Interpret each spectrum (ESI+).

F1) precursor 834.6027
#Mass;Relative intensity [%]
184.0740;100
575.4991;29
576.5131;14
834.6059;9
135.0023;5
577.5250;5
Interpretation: phosphatidylcholine; PC 40:6; C48H84NO8P; [M+H]+. Elutes at 7.4 min.

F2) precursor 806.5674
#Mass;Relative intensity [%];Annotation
184.0740;100;
146.9813;26;
806.5678;24;precursor
623.5059;18;
747.4927;12;
185.0778;9;
748.4912;8;C42H71NO8P+
624.5071;7;
601.5081;5;
749.5016;4;
Interpretation: Ion C46H81NO8P+, likely [M+H]+ of C46H80NO8P; structure open. Class: Glycerophospholipids. Estimated probability 0.94. Elutes at 7.8 min.

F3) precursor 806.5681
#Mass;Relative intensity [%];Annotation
184.0739;100;
806.5668;39;precursor
623.4960;32;
146.9821;32;
747.4923;21;
624.5026;14;
185.0787;10;
748.4969;9;
601.5115;5;
751.5267;5;C43H76O8P+
626.5843;4;
804.5505;4;
627.5483;4;
Interpretation: Ion C46H81NO8P+, likely [M+H]+ of C46H80NO8P; structure open. Class: Glycerophospholipids. Estimated probability 0.93. Elutes at 8.1 min.

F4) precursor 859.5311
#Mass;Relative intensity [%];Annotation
283.0194;100;C6H13NaO9P+
856.5846;30;
146.9841;28;C4H4O4P+
577.5239;14;
601.5187;14;
859.5311;13;precursor
673.5200;13;C36H74NaO9+
184.0747;12;
284.0253;11;
797.5090;10;
798.5263;9;
857.5778;9;
806.5674;8;
502.3275;7;
578.5220;7;
857.5227;6;
674.5110;6;
603.5323;6;C37H72NaO4+
602.5220;6;
747.5166;6;
675.6295;6;
Interpretation: [M+Na]+ of PI 34:1, C43H81O13P. Estimated probability 0.95. Elutes at 8.3 min.

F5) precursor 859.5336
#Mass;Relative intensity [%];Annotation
283.0194;100;C6H13NaO9P+
146.9826;21;C2H5NaO4P+
673.5143;12;
797.4990;11;
601.5159;11;C37H70NaO4+
856.5810;11;
798.5107;9;
184.0758;8;
599.4963;8;
603.5463;6;
674.5260;6;
857.5988;6;
577.5134;6;
857.5096;6;
575.5040;6;C37H67O4+
239.2361;5;C16H31O+
284.0215;5;
604.5415;5;
Interpretation: [M+Na]+ of PI 34:1, C43H81O13P. Estimated probability 0.94. Elutes at 8.3 min.

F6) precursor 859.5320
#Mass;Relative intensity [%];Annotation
283.0208;100;
859.5356;19;precursor
857.5906;13;
601.5154;11;C37H70NaO4+
673.5114;11;
797.5012;10;
577.5244;10;
856.5832;9;
857.5109;9;
146.9823;9;C2H5NaO4P+
603.5328;8;
602.5139;7;
578.5190;7;
575.5038;6;C37H67O4+
284.0193;5;
597.4792;5;
184.0771;5;
208.0006;5;
576.5039;4;
604.5435;4;
806.5560;4;
Interpretation: [M+Na]+ of PI 34:1, C43H81O13P. Estimated probability 0.93. Elutes at 8.4 min.

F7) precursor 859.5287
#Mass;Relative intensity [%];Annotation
283.0204;100;
859.5294;27;precursor
146.9802;14;
856.5872;14;
674.5227;13;
601.5139;12;
857.5845;12;
673.5204;11;C36H74NaO9+
797.5189;10;
184.0753;10;
578.5193;9;
577.5239;9;
575.5026;8;
857.5165;8;
602.5298;7;
806.5575;6;
798.5215;6;
576.5049;6;
652.5349;6;
284.0256;6;
599.5060;5;C39H67O4+
603.5206;5;C35H71O7+
Interpretation: [M+Na]+ of PI 34:1, C43H81O13P. Estimated probability 0.94. Elutes at 8.4 min.

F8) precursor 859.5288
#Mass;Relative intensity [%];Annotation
283.0187;100;C6H13NaO9P+
856.5800;20;
859.5308;18;precursor
797.5116;13;
673.5174;12;
577.5200;11;C37H69O4+
601.5161;11;C37H70NaO4+
603.5362;11;C39H71O4+
806.5662;11;
674.5157;10;
798.5153;9;
857.5839;8;
284.0231;8;
184.0750;8;
146.9806;6;
578.5251;6;
857.5178;6;
265.2528;4;C18H33O+
604.5362;4;
519.2549;4;C21H44O12P+
575.5113;4;
Interpretation: [M+Na]+ of PI 34:1, C43H81O13P. Estimated probability 0.96. Elutes at 8.5 min.

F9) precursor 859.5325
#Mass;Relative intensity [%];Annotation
283.0214;100;
859.5306;19;precursor
577.5174;15;
673.5106;14;
856.5729;12;
284.0203;10;
603.5396;9;
184.0745;9;
146.9821;9;C2H5NaO4P+
601.5138;7;
674.5154;7;
578.5233;7;
599.5023;7;
857.5813;6;
857.5111;6;
265.0124;5;
798.5120;5;
265.2525;5;C18H33O+
797.5081;4;
806.5654;3;
200.9564;3;
675.5229;3;
Interpretation: [M+Na]+ of PI 34:1, C43H81O13P. Estimated probability 0.95. Elutes at 8.5 min.

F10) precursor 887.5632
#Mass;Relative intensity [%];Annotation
627.5347;100;C41H71O4+
341.3056;37;C21H41O3+
628.5342;25;
283.0196;17;
629.5443;14;
342.3073;13;
832.5839;9;
203.1810;6;
885.5501;4;
95.0848;4;
649.5154;3;
773.5141;3;
109.1003;3;
395.3191;3;
125.1344;3;
339.2857;3;
361.2753;3;
155.0111;3;
159.1132;3;
Interpretation: Ion C47H84O13P+, likely [M+H]+ of C47H83O13P; structure open. Class: Glycerophospholipids. Estimated probability 0.97. Elutes at 8.7 min.

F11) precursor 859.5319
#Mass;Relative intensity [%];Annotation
283.0195;100;C6H13NaO9P+
859.5298;28;precursor
577.5280;17;
673.5214;12;C36H74NaO9+
284.0212;11;
797.5041;9;
603.5299;7;
674.5237;6;
601.5195;6;
578.5115;5;
798.5191;5;
806.5627;5;
146.9816;5;C2H5NaO4P+
856.5875;5;
857.5067;4;
575.5067;4;
184.0756;4;
415.2252;4;
265.2553;3;
599.4999;3;
602.5128;3;
735.4941;3;
Interpretation: [M+Na]+ of PI 34:1, C43H81O13P. Estimated probability 0.92. Elutes at 8.7 min.

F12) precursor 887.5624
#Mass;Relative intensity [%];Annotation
627.5333;100;C41H71O4+
341.3065;64;C21H41O3+
628.5346;60;
283.0202;28;
832.5806;19;
342.3099;18;
629.5457;13;
203.1818;10;
269.2307;8;
773.5068;7;
85.1009;6;C6H13+
286.9923;5;
93.0722;5;
885.5376;5;
145.1004;5;C11H13+
766.5665;4;
137.1330;4;C10H17+
884.5411;4;
146.9821;4;
Interpretation: Ion C47H84O13P+, likely [M+H]+ of C47H83O13P; structure open. Class: Glycerophospholipids. Estimated probability 0.96. Elutes at 8.7 min.

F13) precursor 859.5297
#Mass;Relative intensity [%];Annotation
283.0187;100;C6H13NaO9P+
859.5256;19;precursor
577.5176;15;
284.0236;8;
146.9823;8;C2H5NaO4P+
184.0744;8;
797.5053;7;
603.5417;7;
578.5269;7;
857.5917;7;
856.5798;7;
599.5006;5;C37H68NaO4+
673.5258;5;
857.5129;4;
601.5241;4;
579.5240;4;
674.5212;4;
806.5629;3;
798.5172;3;
285.0262;3;
95.0880;3;
747.5038;3;
Interpretation: [M+Na]+ of PI 34:1, C43H81O13P. Estimated probability 0.91. Elutes at 8.7 min.

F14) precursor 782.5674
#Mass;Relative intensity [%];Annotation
184.0739;100;
146.9821;20;C2H5NaO4P+
782.5662;18;precursor
599.5013;11;
723.4929;11;C39H73NaO8P+
185.0775;6;
577.5199;6;C37H69O4+
724.4980;5;
600.5049;5;
780.5536;3;
578.5276;3;
597.4898;2;
Interpretation: Composition C42H82NNaO8P+; not identified further. Class: Glycerophospholipids. Estimated probability 0.97. Elutes at 9.1 min.

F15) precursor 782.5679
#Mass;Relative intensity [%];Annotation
184.0740;100;
146.9820;27;C2H5NaO4P+
782.5681;26;precursor
599.5014;16;
723.4938;15;C39H73NaO8P+
577.5186;9;
724.4977;8;
600.5072;7;
185.0758;4;
578.5264;4;
86.0971;3;
780.5486;3;
Interpretation: Composition C42H82NNaO8P+; not identified further. Class: Glycerophospholipids. Estimated probability 0.97. Elutes at 9.1 min.

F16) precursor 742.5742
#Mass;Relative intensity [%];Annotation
184.0740;100;
605.5500;84;C39H73O4+
606.5532;21;
185.0776;6;
308.2962;5;C20H38NO+
742.5719;5;precursor
265.2552;4;
339.2890;4;
603.5330;4;
109.1014;3;
341.3043;3;
124.9997;2;
Interpretation: Level 3: PC O-34:3 | C42H80NO7P | [M+H]+. Elutes at 9.2 min.

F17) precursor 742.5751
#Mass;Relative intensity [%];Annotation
184.0738;100;
605.5508;77;C39H73O4+
606.5536;19;
185.0759;6;
265.2523;5;C18H33O+
267.2694;4;C18H35O+
308.2977;4;
97.1023;3;
109.1012;3;
95.0859;3;
742.5763;3;precursor
341.3057;3;
86.0972;3;
339.2915;2;
603.5321;2;
Interpretation: Lipid: PC O-34:3 (C42H80NO7P, [M+H]+). Elutes at 9.2 min.

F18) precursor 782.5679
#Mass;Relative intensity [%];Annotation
184.0741;100;
146.9823;43;C2H5NaO4P+
782.5673;38;precursor
599.5021;23;
723.4944;22;C39H73NaO8P+
577.5191;14;
724.4969;13;
600.5057;11;
86.0964;5;C5H12N+
185.0776;5;
578.5215;5;
125.0006;2;
467.2564;2;
601.5132;2;
725.4978;2;
780.5484;2;
Interpretation: Composition C42H82NNaO8P+; not identified further. Class: Glycerophospholipids. Estimated probability 0.97. Elutes at 9.2 min.

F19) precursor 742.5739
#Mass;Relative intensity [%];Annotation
184.0738;100;
605.5508;84;C39H73O4+
606.5536;22;
185.0766;8;
308.2933;4;
265.2538;4;C18H33O+
267.2695;3;
109.1015;3;
603.5357;3;
95.0862;3;
339.2890;3;
341.3082;2;
124.9993;2;
742.5747;2;precursor
135.1165;2;
Interpretation: ether phosphatidylcholine; PC O-34:3; C42H80NO7P; [M+H]+. Elutes at 9.2 min.

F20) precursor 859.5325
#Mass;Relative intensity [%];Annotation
283.0203;100;
859.5252;19;precursor
603.5343;17;
577.5178;14;
184.0738;11;
578.5154;6;
604.5403;6;
797.5083;5;
601.5197;5;C39H69O4+
675.5303;5;
673.5190;4;C38H74O7P+
799.5345;4;
146.9843;3;
505.3440;3;
800.5258;3;
856.5820;3;
856.4388;3;
284.0268;3;
109.1010;2;
285.0142;2;
790.5261;2;
575.5092;2;
Interpretation: Ion C43H81NaO13P+, likely [M+Na]+ of C43H81O13P; structure open. Class: Glycerophospholipids. Estimated probability 0.93. Elutes at 9.2 min.

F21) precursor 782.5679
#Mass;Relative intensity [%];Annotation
184.0739;100;
146.9823;18;C2H5NaO4P+
782.5674;16;precursor
599.5020;11;
723.4946;10;C39H73NaO8P+
577.5197;6;C37H69O4+
600.5042;5;
724.4995;5;
185.0777;3;
86.0973;3;
578.5234;2;
Interpretation: Composition C42H82NNaO8P+; not identified further. Estimated probability 0.97. Elutes at 9.8 min.

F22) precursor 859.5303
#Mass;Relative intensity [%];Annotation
283.0199;100;C6H13NaO9P+
859.5304;31;precursor
603.5421;27;
577.5182;26;
283.9991;18;
578.5245;12;
184.0737;12;
604.5429;11;
268.0037;8;
601.5226;7;
478.3266;7;
599.5035;7;
305.9814;6;
504.3383;6;
265.9876;5;
265.2515;5;
86.0980;5;
856.4684;4;
322.0135;4;
109.1017;4;
506.2288;4;
281.9897;3;
Interpretation: Ion C43H81NaO13P+, likely [M+Na]+ of C43H81O13P; structure open. Class: Glycerophospholipids. Estimated probability 0.95. Elutes at 9.8 min.

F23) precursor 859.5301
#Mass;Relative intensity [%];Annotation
283.0205;100;
603.5352;32;
577.5181;31;
859.5287;30;precursor
283.9986;24;
578.5300;14;
265.9881;13;
184.0726;11;
604.5399;9;
265.2538;9;C18H33O+
504.3412;7;
268.0042;7;
857.4816;6;
599.5024;6;
146.9804;6;
579.5300;5;
165.1638;5;C12H21+
306.0056;5;
601.5190;5;
856.4625;5;
306.9835;5;C7H9NaO10P+
479.3359;4;
Interpretation: Ion C43H81NaO13P+, likely [M+Na]+ of C43H81O13P; structure open. Class: Glycerophospholipids. Estimated probability 0.93. Elutes at 9.9 min.

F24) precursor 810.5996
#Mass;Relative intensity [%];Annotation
184.0741;100;
146.9830;14;
808.5839;11;
810.6000;9;precursor
625.5166;8;C34H74O7P+
749.5078;6;
185.0774;6;
603.5330;3;
626.5242;3;
750.5116;3;
86.0969;3;
Interpretation: Ion C46H85NO8P+, likely [M+H]+ of C46H84NO8P; structure open. Class: Glycerophospholipids. Estimated probability 0.94. Elutes at 10.0 min.

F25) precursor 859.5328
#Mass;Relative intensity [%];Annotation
283.0203;100;
603.5355;30;C39H71O4+
577.5197;22;C37H69O4+
859.5270;20;precursor
284.0016;14;
184.0747;11;
604.5427;11;
305.9832;10;
578.5216;8;
322.0164;7;
265.2515;7;C16H34NaO+
856.4837;7;
268.0026;6;
281.9881;6;
265.9927;5;
605.5456;5;
601.5145;4;C37H70NaO4+
137.1322;4;C10H17+
203.0525;4;
285.0003;4;
104.1090;4;
97.1031;4;
Interpretation: Ion C43H81NaO13P+, likely [M+Na]+ of C43H81O13P; structure open. Class: Glycerophospholipids. Estimated probability 0.94. Elutes at 10.1 min.

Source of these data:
MS platform: maXis
Sample: a blank or control run
Material: food
Method: C18 RP-UPLC, Bruker maXis Impact QTOF
Extract: ethanol
Study: ONR - Human Diet - QTOF
